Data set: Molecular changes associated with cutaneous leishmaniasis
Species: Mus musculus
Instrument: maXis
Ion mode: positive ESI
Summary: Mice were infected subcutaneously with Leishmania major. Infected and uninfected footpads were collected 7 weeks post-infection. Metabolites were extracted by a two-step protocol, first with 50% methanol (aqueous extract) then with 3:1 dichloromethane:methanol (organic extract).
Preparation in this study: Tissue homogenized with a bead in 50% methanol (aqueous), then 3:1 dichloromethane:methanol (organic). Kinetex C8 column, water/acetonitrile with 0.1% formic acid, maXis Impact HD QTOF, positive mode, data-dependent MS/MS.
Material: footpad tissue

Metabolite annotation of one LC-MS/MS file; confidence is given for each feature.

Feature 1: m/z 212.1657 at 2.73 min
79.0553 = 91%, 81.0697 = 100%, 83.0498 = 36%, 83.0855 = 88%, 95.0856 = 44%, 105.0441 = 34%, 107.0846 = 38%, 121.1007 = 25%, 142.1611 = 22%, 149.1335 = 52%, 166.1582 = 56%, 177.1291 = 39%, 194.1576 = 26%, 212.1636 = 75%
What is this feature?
The ion is C12H22NO2+.
Annotated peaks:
  79.0553 C6H7+
  81.0697 C6H9+
  83.0498 C5H7O+
  83.0855 C6H11+
  95.0856 C7H11+
  107.0846 C8H11+
  121.1007 C9H13+
  149.1335 C11H17+
  166.1582 C11H20N+
  177.1291 C12H17O+
  212.1636 precursor

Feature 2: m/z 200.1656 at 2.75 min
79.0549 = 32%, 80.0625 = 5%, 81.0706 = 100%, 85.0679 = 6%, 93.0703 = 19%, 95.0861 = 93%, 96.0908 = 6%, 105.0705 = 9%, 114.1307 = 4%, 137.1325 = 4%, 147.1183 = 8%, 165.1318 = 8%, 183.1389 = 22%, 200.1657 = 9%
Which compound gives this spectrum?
Best ion formula, uncertain: C11H22NO2+.
Annotated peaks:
  79.0549 C6H7+
  81.0706 C6H9+
  93.0703 C7H9+
  95.0861 C7H11+
  105.0705 C8H9+
  147.1183 C11H15+
  183.1389 C11H19O2+
  200.1657 precursor

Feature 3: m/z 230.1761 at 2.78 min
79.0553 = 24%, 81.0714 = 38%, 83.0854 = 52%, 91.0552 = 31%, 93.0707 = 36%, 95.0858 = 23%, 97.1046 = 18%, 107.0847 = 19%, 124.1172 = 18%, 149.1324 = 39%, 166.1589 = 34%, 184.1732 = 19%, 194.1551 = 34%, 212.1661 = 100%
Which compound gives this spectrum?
The ion is C12H24NO3+. Class: Fatty Acyls.
Annotated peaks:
  79.0553 C6H7+
  81.0714 C6H9+
  83.0854 C6H11+
  91.0552 C7H7+
  93.0707 C7H9+
  95.0858 C7H11+
  107.0847 C8H11+
  149.1324 C11H17+
  166.1589 C11H20N+
  194.1551 C12H20NO+
  212.1661 C12H22NO2+

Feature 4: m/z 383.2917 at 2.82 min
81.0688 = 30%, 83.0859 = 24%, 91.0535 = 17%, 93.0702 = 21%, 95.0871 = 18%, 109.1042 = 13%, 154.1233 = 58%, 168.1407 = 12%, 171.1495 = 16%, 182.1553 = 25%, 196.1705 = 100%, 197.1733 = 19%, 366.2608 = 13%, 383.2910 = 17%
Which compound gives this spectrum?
The ion is C21H39N2O4+.
Annotated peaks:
  81.0688 C6H9+
  83.0859 C6H11+
  91.0535 C7H7+
  93.0702 C7H9+
  95.0871 C7H11+
  154.1233 C9H16NO+
  171.1495 C9H19N2O+
  182.1553 C11H20NO+
  196.1705 C12H22NO+
  383.2910 precursor

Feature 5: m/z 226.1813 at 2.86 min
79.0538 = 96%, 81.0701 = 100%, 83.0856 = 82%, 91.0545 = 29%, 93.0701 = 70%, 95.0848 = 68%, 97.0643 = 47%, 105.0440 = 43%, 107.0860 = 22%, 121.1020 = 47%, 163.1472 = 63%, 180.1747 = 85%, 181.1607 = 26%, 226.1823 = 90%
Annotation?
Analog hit: Brassylic acid | O=C(O)CCCCCCCCCCCC(=O)O | [M+H-H2O]+ | delta -0.9840 | +HN -O. That gives C13H24NO2+. The scaffold is a hypothesis.
Annotated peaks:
  79.0538 C6H7+
  81.0701 C6H9+
  83.0856 C6H11+
  91.0545 C7H7+
  93.0701 C7H9+
  95.0848 C7H11+
  97.0643 C6H9O+
  107.0860 C8H11+
  121.1020 C9H13+
  163.1472 C12H19+
  180.1747 C12H22N+
  181.1607 C12H21O+
  226.1823 precursor

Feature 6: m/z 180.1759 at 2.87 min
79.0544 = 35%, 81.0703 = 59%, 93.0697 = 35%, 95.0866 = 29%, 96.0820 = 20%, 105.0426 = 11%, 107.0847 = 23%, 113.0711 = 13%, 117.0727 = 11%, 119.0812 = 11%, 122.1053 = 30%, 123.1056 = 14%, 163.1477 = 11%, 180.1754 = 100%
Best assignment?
The ion is C12H22N+. May be an in-source fragment.
Annotated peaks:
  79.0544 C6H7+
  81.0703 C6H9+
  93.0697 C7H9+
  95.0866 C7H11+
  96.0820 C6H10N+
  107.0847 C8H11+
  163.1477 C12H19+
  180.1754 precursor

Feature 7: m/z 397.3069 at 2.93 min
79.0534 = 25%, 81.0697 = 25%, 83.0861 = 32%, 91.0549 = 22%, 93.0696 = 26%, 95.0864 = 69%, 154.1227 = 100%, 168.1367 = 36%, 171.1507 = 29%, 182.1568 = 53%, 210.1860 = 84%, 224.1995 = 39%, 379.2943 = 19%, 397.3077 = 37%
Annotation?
The ion is C22H41N2O4+.
Annotated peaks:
  79.0534 C6H7+
  81.0697 C6H9+
  83.0861 C6H11+
  91.0549 C7H7+
  93.0696 C7H9+
  95.0864 C7H11+
  154.1227 C9H16NO+
  171.1507 C9H19N2O+
  210.1860 C13H24NO+
  224.1995 C14H26NO+
  379.2943 C22H39N2O3+
  397.3077 precursor

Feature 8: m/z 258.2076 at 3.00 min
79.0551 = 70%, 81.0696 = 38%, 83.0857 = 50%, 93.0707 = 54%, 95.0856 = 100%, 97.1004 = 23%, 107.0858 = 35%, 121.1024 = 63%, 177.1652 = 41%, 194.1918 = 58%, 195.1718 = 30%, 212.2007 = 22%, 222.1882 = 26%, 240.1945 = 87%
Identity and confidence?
Likely formula C14H27NO3 ([M+H]+, ion C14H28NO3+).
Annotated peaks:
  79.0551 C6H7+
  81.0696 C6H9+
  83.0857 C6H11+
  93.0707 C7H9+
  95.0856 C7H11+
  97.1004 C7H13+
  107.0858 C8H11+
  121.1024 C9H13+
  177.1652 C13H21+
  194.1918 C13H24N+
  212.2007 C13H26NO+
  240.1945 C14H26NO2+
Candidates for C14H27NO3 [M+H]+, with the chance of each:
  14-amino-14-oxotetradecanoic acid, NC(=O)CCCCCCCCCCCCC(=O)O (in silico) 15%
  none of these 85%

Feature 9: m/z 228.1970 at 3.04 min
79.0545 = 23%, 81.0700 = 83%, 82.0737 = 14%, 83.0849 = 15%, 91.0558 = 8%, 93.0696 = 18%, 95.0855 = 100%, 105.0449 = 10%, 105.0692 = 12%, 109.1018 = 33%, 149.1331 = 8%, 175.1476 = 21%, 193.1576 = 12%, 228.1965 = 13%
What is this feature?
The ion is C13H26NO2+.
Annotated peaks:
  79.0545 C6H7+
  81.0700 C6H9+
  83.0849 C6H11+
  91.0558 C7H7+
  93.0696 C7H9+
  95.0855 C7H11+
  105.0692 C8H9+
  109.1018 C8H13+
  149.1331 C11H17+
  175.1476 C13H19+
  193.1576 C13H21O+
  228.1965 precursor

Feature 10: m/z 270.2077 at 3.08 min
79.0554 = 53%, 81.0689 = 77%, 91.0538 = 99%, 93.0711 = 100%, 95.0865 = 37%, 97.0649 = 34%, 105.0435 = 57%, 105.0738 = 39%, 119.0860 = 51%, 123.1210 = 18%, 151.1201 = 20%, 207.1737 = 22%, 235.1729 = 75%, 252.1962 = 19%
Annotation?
Likely formula C15H27NO3 ([M+H]+, ion C15H28NO3+).
Annotated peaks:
  79.0554 C6H7+
  81.0689 C6H9+
  91.0538 C7H7+
  93.0711 C7H9+
  95.0865 C7H11+
  97.0649 C6H9O+
  119.0860 C9H11+
  207.1737 C14H23O+
  252.1962 C15H26NO2+

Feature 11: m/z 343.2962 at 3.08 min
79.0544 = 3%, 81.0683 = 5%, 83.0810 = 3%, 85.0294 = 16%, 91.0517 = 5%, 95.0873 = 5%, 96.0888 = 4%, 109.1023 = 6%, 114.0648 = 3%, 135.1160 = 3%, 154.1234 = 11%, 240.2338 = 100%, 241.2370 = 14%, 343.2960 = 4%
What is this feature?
Lauramidopropyl betaine, CCCCCCCCCCCC(=O)NCCC[N+](C)(C)CC(=O)[O-] or a close isomer (C19H39N2O3, [M]+). Class: Carboxylic acids and derivatives.
Annotated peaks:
  85.0294 C4H5O2+
  91.0517 C2H7N2O2+
  109.1023 C8H13+
  154.1234 C9H16NO+
  240.2338 C15H30NO+
  343.2960 precursor
Candidates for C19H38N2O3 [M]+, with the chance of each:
  Lauramidopropyl betaine, CCCCCCCCCCCC(=O)NCCC[N+](C)(C)CC(=O)[O-] 93%
  none of these 7%

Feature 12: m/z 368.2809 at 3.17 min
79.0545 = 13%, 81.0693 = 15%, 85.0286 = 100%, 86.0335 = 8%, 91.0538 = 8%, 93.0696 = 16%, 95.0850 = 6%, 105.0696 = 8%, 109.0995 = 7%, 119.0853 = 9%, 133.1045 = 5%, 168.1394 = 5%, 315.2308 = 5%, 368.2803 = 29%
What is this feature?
The ion is C21H38NO4+. Class: Fatty Acyls.
Annotated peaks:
  79.0545 C6H7+
  81.0693 C6H9+
  85.0286 C4H5O2+
  91.0538 C7H7+
  93.0696 C7H9+
  95.0850 C7H11+
  105.0696 C8H9+
  119.0853 C9H11+
  168.1394 C10H18NO+
  315.2308 C21H31O2+
  368.2803 precursor
